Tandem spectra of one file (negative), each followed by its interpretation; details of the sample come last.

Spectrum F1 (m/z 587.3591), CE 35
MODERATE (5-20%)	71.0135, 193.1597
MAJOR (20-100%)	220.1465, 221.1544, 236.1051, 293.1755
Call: Best ion formula, uncertain: C34H51O8-. Elutes at 578 s.
Annotated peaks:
- 71.0135 = C3H3O2-
- 193.1597 = C13H21O-
- 220.1465 = C14H20O2-•
- 221.1544 = C14H21O2-
- 236.1051 = C13H16O4-•
- 293.1755 = C17H25O4-

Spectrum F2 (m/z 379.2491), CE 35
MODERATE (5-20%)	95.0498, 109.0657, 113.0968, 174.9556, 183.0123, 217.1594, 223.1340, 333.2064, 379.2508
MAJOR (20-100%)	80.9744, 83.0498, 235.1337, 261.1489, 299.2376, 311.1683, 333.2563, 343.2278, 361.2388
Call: Ion C22H35O5-, likely [M-H]- of C22H36O5; structure open. Likely class: Fatty Acyls. Elutes at 585 s.
Possible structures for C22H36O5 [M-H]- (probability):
- 0.07 1a,1b-dihomo-PGE2 (LMFA03010155), CCCCCC(O)C=CC1C(O)CC(=O)C1CC=CCCCCCC(=O)O
- 0.05 Dihomo-PGI2, CCCCCC(O)C=CC1C(O)CC2OC(=CCCCCCC(=O)O)CC21
- 0.88 something else
Annotated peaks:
- 83.0498 = C5H7O-
- 95.0498 = C6H7O-
- 109.0657 = C7H9O-
- 113.0968 = C7H13O-
- 217.1594 = C15H21O- (loss of C7H14O4)
- 223.1340 = C13H19O3- (loss of C9H16O2)
- 235.1337 = C14H19O3- (loss of C8H16O2)
- 261.1489 = C16H21O3- (loss of C6H14O2)
- 299.2376 = C21H31O- (loss of CH4O4)
- 333.2064 = C20H29O4- (loss of C2H6O)
- 343.2278 = C22H31O3- (loss of 2 H2O)
- 379.2508 = precursor

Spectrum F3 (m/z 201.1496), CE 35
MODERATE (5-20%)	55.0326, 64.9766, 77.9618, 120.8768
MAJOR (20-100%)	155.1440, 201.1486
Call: Ion formula C11H21O3-; adduct and structure open. Elutes at 601 s.
Annotated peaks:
- 155.1440 = C10H19O- (loss of CH2O2)
- 201.1486 = precursor

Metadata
Source: Homo sapiens
MS platform: Thermo Fusion Tribrid Orbitrap
Material: colon biopsy
Treatment: none (non-IBD control)
Clinical group: non-IBD control
Sample: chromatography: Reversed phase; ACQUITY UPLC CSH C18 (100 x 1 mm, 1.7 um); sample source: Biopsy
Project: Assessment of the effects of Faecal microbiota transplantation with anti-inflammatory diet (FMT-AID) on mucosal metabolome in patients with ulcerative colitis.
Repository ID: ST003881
